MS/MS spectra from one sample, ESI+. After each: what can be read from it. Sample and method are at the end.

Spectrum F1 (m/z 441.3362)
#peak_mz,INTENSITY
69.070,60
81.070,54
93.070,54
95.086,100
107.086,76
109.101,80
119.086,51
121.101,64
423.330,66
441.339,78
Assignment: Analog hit: enoxolone | CC1(C(=O)O)CCC2(C)CCC3(C)C(=CC(=O)C4C5(C)CCC(O)C(C)(C)C5CCC43C)C2C1 | [M+H-H2O]+ | delta -12.0000 | -C. (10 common, 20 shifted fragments) Ion formula C29H45O3+. The link is tentative. Retention 4.6 min.
Peak assignments: 69.070 C5H9+; 81.070 C6H9+; 93.070 C7H9+; 95.086 C7H11+; 107.086 C8H11+; 109.101 C8H13+; 119.086 C9H11+; 121.101 C9H13+; 441.339 C29H45O3+ (precursor)

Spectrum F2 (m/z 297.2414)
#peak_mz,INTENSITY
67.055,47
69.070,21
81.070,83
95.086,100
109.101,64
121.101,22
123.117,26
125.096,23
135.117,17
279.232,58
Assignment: Ion formula C18H33O3+; adduct and structure open. Retention 4.7 min.
Peak assignments: 67.055 C5H7+; 69.070 C5H9+; 81.070 C6H9+; 95.086 C7H11+; 109.101 C8H13+; 121.101 C9H13+; 123.117 C9H15+; 125.096 C8H13O+; 135.117 C10H15+; 279.232 C18H31O2+ loss of H2O

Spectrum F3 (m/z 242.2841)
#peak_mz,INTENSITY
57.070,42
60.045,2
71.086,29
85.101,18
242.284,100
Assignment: Ion formula C16H36N+; adduct and structure open. Class: Organonitrogen compounds. Retention 4.7 min.
Peak assignments: 57.070 C4H9+; 71.086 C5H11+; 85.101 C6H13+; 242.284 C16H36N+ (precursor)

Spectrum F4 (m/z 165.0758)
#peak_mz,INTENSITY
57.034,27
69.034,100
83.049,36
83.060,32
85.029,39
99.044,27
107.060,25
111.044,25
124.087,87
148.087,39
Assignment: Ion C6H13O5+, likely [M+H]+ of C6H12O5; structure open. Class: Organooxygen compounds. Retention 4.8 min.
Possible structures (probability): 1,5-anhydro-glucitol, OCC1OCC(O)C(O)C1O as [M+H]+, p=6%; 2-[(1R)-1,2-dihydroxyethyl]oxolane-3,4-diol, OCC(O)C1OCC(O)C1O as [M+H]+, p=5%; Mannitol, OCC(O)C(O)C(O)C(O)CO as [M+H-H2O]+, p=4%; Arabino-2-deoxyhexose, OCC1OC(O)CC(O)C1O as [M+H]+, p=4%; none of these, p=81%
Peak assignments: 57.034 C3H5O+; 69.034 C4H5O+ loss of C2H8O4; 83.049 C5H7O+ loss of CH6O4; 85.029 C4H5O2+ loss of C2H8O3; 99.044 C5H7O2+ loss of CH6O3; 111.044 C6H7O2+ loss of 3 H2O

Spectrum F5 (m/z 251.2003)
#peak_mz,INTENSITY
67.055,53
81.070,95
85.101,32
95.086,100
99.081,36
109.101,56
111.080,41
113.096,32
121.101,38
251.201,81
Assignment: Ion formula C16H27O2+; adduct and structure open. Retention 4.9 min.
Peak assignments: 67.055 C5H7+; 81.070 C6H9+; 85.101 C6H13+; 95.086 C7H11+; 99.081 C6H11O+; 109.101 C8H13+; 111.080 C7H11O+; 113.096 C7H13O+; 121.101 C9H13+; 251.201 C16H27O2+ (precursor)

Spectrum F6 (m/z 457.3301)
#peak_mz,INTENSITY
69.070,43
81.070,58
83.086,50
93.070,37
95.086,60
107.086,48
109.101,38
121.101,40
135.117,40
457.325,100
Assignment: No annotation. Retention 4.9 min.

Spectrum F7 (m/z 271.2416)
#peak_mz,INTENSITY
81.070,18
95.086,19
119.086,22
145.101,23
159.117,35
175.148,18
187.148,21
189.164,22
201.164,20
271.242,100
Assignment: Ion formula C20H31+; adduct and structure open. Retention 5.0 min.
Peak assignments: 81.070 C6H9+; 95.086 C7H11+; 119.086 C9H11+; 145.101 C11H13+; 159.117 C12H15+; 175.148 C13H19+ loss of C7H12; 187.148 C14H19+ loss of C6H12; 189.164 C14H21+ loss of C6H10; 201.164 C15H21+ loss of C5H10; 271.242 C20H31+ (precursor)

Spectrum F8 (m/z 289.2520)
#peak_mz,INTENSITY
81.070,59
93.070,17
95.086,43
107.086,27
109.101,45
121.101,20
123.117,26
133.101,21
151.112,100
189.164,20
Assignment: Ion formula C20H33O+; adduct and structure open. Retention 5.0 min.
Peak assignments: 81.070 C6H9+; 93.070 C7H9+; 95.086 C7H11+; 107.086 C8H11+; 109.101 C8H13+; 121.101 C9H13+; 123.117 C9H15+; 133.101 C10H13+; 151.112 C10H15O+; 189.164 C14H21+

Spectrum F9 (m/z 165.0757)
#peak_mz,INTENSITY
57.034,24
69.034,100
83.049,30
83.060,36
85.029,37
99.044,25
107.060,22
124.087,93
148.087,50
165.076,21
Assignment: Ion C6H13O5+, likely [M+H]+ of C6H12O5; structure open. Class: Organooxygen compounds. Retention 5.0 min.
Possible structures (probability): 1,5-anhydro-glucitol, OCC1OCC(O)C(O)C1O as [M+H]+, p=6%; 2-[(1R)-1,2-dihydroxyethyl]oxolane-3,4-diol, OCC(O)C1OCC(O)C1O as [M+H]+, p=5%; Mannitol, OCC(O)C(O)C(O)C(O)CO as [M+H-H2O]+, p=4%; Arabino-2-deoxyhexose, OCC1OC(O)CC(O)C1O as [M+H]+, p=4%; none of these, p=81%
Peak assignments: 57.034 C3H5O+; 69.034 C4H5O+ loss of C2H8O4; 83.049 C5H7O+ loss of CH6O4; 85.029 C4H5O2+ loss of C2H8O3; 99.044 C5H7O2+ loss of CH6O3; 165.076 C6H13O5+ (precursor)

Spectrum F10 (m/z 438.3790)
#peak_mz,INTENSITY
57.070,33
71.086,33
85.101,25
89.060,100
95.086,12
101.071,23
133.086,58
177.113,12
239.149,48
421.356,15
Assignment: Ion C23H52NO6+, likely [M+NH4]+ of C23H48O6; structure open. Class: Organooxygen compounds. Retention 5.0 min.
Possible structures for C23H48O6 [M+NH4]+ (probability): 2-[2-[2-[2-(2-tridecoxyethoxy)ethoxy]ethoxy]ethoxy]ethanol, CCCCCCCCCCCCCOCCOCCOCCOCCOCCO, p=30%; none of these, p=70%
Peak assignments: 57.070 C4H9+; 71.086 C5H11+; 85.101 C6H13+; 95.086 C7H11+; 239.149 C10H23O6+

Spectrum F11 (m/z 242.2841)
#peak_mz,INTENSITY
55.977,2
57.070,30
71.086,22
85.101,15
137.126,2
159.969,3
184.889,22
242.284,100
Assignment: Ion formula C16H36N+; adduct and structure open. Class: Organonitrogen compounds. Retention 5.1 min.
Peak assignments: 57.070 C4H9+; 71.086 C5H11+; 85.101 C6H13+; 242.284 C16H36N+ (precursor)

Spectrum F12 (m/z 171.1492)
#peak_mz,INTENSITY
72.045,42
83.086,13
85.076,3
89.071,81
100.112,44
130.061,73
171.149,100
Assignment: Ion C9H19N2O+, likely [M+H]+ of C9H18N2O; structure open. Retention 5.1 min.
Peak assignments: 72.045 C3H6NO+ loss of C6H13N; 83.086 C6H11+ loss of C3H8N2O; 85.076 C4H9N2+ loss of C5H10O; 89.071 C3H9N2O+ loss of C6H10; 100.112 C6H14N+ loss of C3H5NO; 171.149 C9H19N2O+ (precursor)

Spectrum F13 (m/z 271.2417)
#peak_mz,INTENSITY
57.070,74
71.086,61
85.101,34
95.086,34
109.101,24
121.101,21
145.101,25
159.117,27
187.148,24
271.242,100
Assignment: Ion formula C20H31+; adduct and structure open. Retention 5.2 min.
Peak assignments: 57.070 C4H9+; 71.086 C5H11+; 85.101 C6H13+; 95.086 C7H11+; 109.101 C8H13+; 121.101 C9H13+; 145.101 C11H13+; 159.117 C12H15+; 187.148 C14H19+ loss of C6H12; 271.242 C20H31+ (precursor)

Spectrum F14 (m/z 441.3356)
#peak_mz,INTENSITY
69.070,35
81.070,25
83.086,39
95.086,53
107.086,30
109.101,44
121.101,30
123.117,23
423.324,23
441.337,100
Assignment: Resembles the [M+H-H2O]+ spectrum of enoxolone (CC1(C(=O)O)CCC2(C)CCC3(C)C(=CC(=O)C4C5(C)CCC(O)C(C)(C)C5CCC43C)C2C1, m/z 453.3363); the precursor differs by -C. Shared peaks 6, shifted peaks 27. That gives C29H45O3+. Treat the relationship as a lead only. Retention 5.2 min.
Peak assignments: 69.070 C5H9+; 81.070 C6H9+; 83.086 C6H11+; 95.086 C7H11+; 107.086 C8H11+; 109.101 C8H13+; 121.101 C9H13+; 123.117 C9H15+; 441.337 C29H45O3+ (precursor)

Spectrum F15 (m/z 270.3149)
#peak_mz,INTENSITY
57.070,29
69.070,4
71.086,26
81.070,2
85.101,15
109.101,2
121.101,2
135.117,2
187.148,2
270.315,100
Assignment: Ion formula C18H40N+; adduct and structure open. Class: Organonitrogen compounds. Retention 5.2 min.
Peak assignments: 57.070 C4H9+; 69.070 C5H9+; 71.086 C5H11+; 85.101 C6H13+; 270.315 C18H40N+ (precursor)

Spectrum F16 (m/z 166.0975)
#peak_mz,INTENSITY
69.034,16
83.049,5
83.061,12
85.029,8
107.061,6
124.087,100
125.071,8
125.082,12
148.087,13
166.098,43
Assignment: Ion C8H12N3O+, likely [M+H]+ of C8H11N3O; structure open. Retention 5.2 min.
Possible structures for C8H11N3O [M+H]+ (probability): N-(2,5-dimethylpyrimidin-4-yl)acetamide, CC(=O)Nc1nc(C)ncc1C (in silico), p=9%; CC(=O)Nc1cnc(C)nc1C (in silico), p=4%; CC(=O)Nc1nc(C)cnc1C (in silico), p=4%; none of these, p=83%
Peak assignments: 69.034 C4H5O+ loss of C4H7N3; 83.049 C5H7O+ loss of C3H5N3; 83.061 C4H7N2+ loss of C4H5NO; 107.061 C6H7N2+ loss of C2H5NO; 124.087 C6H10N3+ loss of C2H2O; 125.071 C6H9N2O+ loss of C2H3N; 148.087 C8H10N3+ loss of H2O; 166.098 C8H12N3O+ (precursor)

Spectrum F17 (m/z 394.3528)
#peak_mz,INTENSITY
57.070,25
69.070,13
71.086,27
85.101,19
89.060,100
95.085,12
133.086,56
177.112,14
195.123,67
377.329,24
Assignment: Ion C21H48NO5+, likely [M+NH4]+ of C21H44O5; structure open. Class: Organooxygen compounds. Retention 5.2 min.
Possible structures for C21H44O5 [M+NH4]+ (probability): 2-[2-[2-(2-tridecoxyethoxy)ethoxy]ethoxy]ethanol, CCCCCCCCCCCCCOCCOCCOCCOCCO, p=30%; 2-[2-[2-[2-(11-methyldodecoxy)ethoxy]ethoxy]ethoxy]ethanol, CC(C)CCCCCCCCCCOCCOCCOCCOCCO, p=5%; none of these, p=65%
Peak assignments: 57.070 C4H9+; 69.070 C5H9+; 71.086 C5H11+; 85.101 C6H13+; 95.085 C7H11+; 195.123 C8H19O5+

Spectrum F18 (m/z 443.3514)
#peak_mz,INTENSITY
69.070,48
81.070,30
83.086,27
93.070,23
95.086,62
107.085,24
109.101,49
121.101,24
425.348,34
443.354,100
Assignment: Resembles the [M+H-H2O]+ spectrum of Panaxatriol (CC1(C)CCCC(C)(C2CCC3(C)C2C(O)CC2C4(C)CCC(O)C(C)(C)C4C(O)CC23C)O1, m/z 459.3833); the precursor differs by -CH4. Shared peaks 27, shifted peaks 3. Ion formula C29H47O3+. The link is tentative. Retention 5.4 min.
Peak assignments: 69.070 C5H9+; 81.070 C6H9+; 83.086 C6H11+; 93.070 C7H9+; 95.086 C7H11+; 107.085 C8H11+; 109.101 C8H13+; 121.101 C9H13+; 443.354 C29H47O3+ (precursor)

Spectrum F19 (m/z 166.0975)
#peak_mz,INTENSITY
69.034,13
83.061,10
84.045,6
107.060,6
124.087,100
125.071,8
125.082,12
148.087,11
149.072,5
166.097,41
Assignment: Ion C8H12N3O+, likely [M+H]+ of C8H11N3O; structure open. Retention 5.4 min.
Possible structures for C8H11N3O [M+H]+ (probability): N-(2,5-dimethylpyrimidin-4-yl)acetamide, CC(=O)Nc1nc(C)ncc1C (in silico), p=9%; CC(=O)Nc1cnc(C)nc1C (in silico), p=4%; CC(=O)Nc1nc(C)cnc1C (in silico), p=4%; none of these, p=83%
Peak assignments: 69.034 C4H5O+ loss of C4H7N3; 83.061 C4H7N2+ loss of C4H5NO; 84.045 C4H6NO+ loss of C4H6N2; 107.060 C6H7N2+ loss of C2H5NO; 124.087 C6H10N3+ loss of C2H2O; 125.071 C6H9N2O+ loss of C2H3N; 148.087 C8H10N3+ loss of H2O; 149.072 C8H9N2O+ loss of NH3; 166.097 C8H12N3O+ (precursor)

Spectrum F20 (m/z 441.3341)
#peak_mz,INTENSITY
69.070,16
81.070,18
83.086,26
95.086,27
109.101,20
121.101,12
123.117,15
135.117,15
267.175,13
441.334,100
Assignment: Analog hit: enoxolone | CC1(C(=O)O)CCC2(C)CCC3(C)C(=CC(=O)C4C5(C)CCC(O)C(C)(C)C5CCC43C)C2C1 | [M+H-H2O]+ | delta -12.0000 | -C. (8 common, 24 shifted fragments) That gives C29H45O3+. The formula is firmer than the structure. Retention 5.4 min.
Peak assignments: 69.070 C5H9+; 81.070 C6H9+; 83.086 C6H11+; 95.086 C7H11+; 109.101 C8H13+; 121.101 C9H13+; 123.117 C9H15+; 135.117 C10H15+; 441.334 C29H45O3+ (precursor)

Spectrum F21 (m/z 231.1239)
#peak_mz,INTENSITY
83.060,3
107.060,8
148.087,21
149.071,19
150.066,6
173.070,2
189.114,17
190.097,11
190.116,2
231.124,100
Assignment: Ion formula C12H15N4O+; adduct and structure open. Retention 5.5 min.
Peak assignments: 83.060 C4H7N2+; 107.060 C6H7N2+; 148.087 C8H10N3+ loss of C4H5NO; 149.071 C8H9N2O+ loss of C4H6N2; 150.066 C7H8N3O+ loss of C5H7N; 189.114 C10H13N4+ loss of C2H2O; 190.097 C10H12N3O+ loss of C2H3N; 231.124 C12H15N4O+ (precursor)

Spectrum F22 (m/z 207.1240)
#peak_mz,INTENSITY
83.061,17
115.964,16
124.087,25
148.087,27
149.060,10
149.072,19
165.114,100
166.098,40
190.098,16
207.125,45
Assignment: Ion formula C10H15N4O+; adduct and structure open. Retention 5.5 min.
Peak assignments: 83.061 C4H7N2+; 124.087 C6H10N3+ loss of C4H5NO; 148.087 C8H10N3+ loss of C2H5NO; 149.072 C8H9N2O+ loss of C2H6N2; 165.114 C8H13N4+ loss of C2H2O; 166.098 C8H12N3O+ loss of C2H3N; 190.098 C10H12N3O+ loss of NH3; 207.125 C10H15N4O+ (precursor)

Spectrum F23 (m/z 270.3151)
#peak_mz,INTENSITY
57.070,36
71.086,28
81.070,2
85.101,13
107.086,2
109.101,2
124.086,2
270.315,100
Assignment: Ion formula C18H40N+; adduct and structure open. Class: Organonitrogen compounds. Retention 5.5 min.
Peak assignments: 57.070 C4H9+; 71.086 C5H11+; 85.101 C6H13+; 270.315 C18H40N+ (precursor)

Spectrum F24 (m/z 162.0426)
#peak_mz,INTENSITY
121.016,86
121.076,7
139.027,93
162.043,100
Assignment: No annotation. Retention 5.6 min.

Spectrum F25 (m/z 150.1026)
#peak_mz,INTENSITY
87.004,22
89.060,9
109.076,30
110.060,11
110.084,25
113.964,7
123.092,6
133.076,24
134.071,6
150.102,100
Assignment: Ion formula C8H12N3+; adduct and structure open. Retention 5.6 min.
Peak assignments: 109.076 C6H9N2+ loss of C2H3N; 123.092 C7H11N2+ loss of HCN; 133.076 C8H9N2+ loss of NH3; 134.071 C7H8N3+ loss of CH4; 150.102 C8H12N3+ (precursor)

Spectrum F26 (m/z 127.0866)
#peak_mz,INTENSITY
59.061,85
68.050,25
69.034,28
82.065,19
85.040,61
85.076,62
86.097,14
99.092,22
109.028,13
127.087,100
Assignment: Ion formula C6H11N2O+; adduct and structure open. Retention 5.6 min.
Peak assignments: 59.061 C2H7N2+ loss of C4H4O; 68.050 C4H6N+ loss of C2H5NO; 69.034 C4H5O+ loss of C2H6N2; 82.065 C5H8N+ loss of CH3NO; 85.040 C3H5N2O+ loss of C3H6; 85.076 C4H9N2+ loss of C2H2O; 99.092 C5H11N2+ loss of CO; 127.087 C6H11N2O+ (precursor)

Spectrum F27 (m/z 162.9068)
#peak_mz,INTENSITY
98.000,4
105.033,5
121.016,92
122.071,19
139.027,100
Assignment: No confident match or formula. Retention 5.6 min.

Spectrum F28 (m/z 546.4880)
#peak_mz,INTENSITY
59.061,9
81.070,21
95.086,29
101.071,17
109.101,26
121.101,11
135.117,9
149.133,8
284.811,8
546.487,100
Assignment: Ion formula C35H64NO3+; adduct and structure open. This ion alone may not settle the call. Retention 5.6 min.
Peak assignments: 81.070 C6H9+; 95.086 C7H11+; 109.101 C8H13+; 121.101 C9H13+; 135.117 C10H15+; 149.133 C11H17+; 546.487 C35H64NO3+ (precursor)

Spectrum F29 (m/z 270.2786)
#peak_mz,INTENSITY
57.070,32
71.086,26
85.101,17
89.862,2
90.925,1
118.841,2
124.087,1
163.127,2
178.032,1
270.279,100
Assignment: Ion formula C17H36NO+; adduct and structure open. Retention 5.7 min.
Peak assignments: 57.070 C4H9+; 71.086 C5H11+; 85.101 C6H13+; 270.279 C17H36NO+ (precursor)

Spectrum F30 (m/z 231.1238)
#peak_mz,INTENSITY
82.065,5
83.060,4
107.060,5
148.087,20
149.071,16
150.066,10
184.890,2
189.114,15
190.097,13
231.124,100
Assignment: Ion formula C12H15N4O+; adduct and structure open. Retention 5.7 min.
Peak assignments: 82.065 C5H8N+; 83.060 C4H7N2+; 107.060 C6H7N2+; 148.087 C8H10N3+ loss of C4H5NO; 149.071 C8H9N2O+ loss of C4H6N2; 150.066 C7H8N3O+ loss of C5H7N; 189.114 C10H13N4+ loss of C2H2O; 190.097 C10H12N3O+ loss of C2H3N; 231.124 C12H15N4O+ (precursor)

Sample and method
Source given for the study: environmental samples
Acquired on: Q Exactive
Preparation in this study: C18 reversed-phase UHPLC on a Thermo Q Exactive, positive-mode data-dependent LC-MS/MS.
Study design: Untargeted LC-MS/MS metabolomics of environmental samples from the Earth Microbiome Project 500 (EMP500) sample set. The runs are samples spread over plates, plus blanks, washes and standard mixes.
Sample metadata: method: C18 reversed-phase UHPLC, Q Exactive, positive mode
Data set: EMP 500 Metabolomics
Keywords: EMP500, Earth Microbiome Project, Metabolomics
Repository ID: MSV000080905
